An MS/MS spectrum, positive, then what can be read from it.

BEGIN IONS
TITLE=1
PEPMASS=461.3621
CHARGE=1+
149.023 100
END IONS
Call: The ion is C29H49O4+. Class: Benzene and substituted derivatives. Estimated probability 0.91. Retention 18.4 min.
Fragment ions: 149.023 = C8H5O3+

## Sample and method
Source: Homo sapiens
Instrument: LTQ Velos ETD
Method: lipidomics LC-MS/MS positive mode
Material: cerebrospinal fluid
Clinical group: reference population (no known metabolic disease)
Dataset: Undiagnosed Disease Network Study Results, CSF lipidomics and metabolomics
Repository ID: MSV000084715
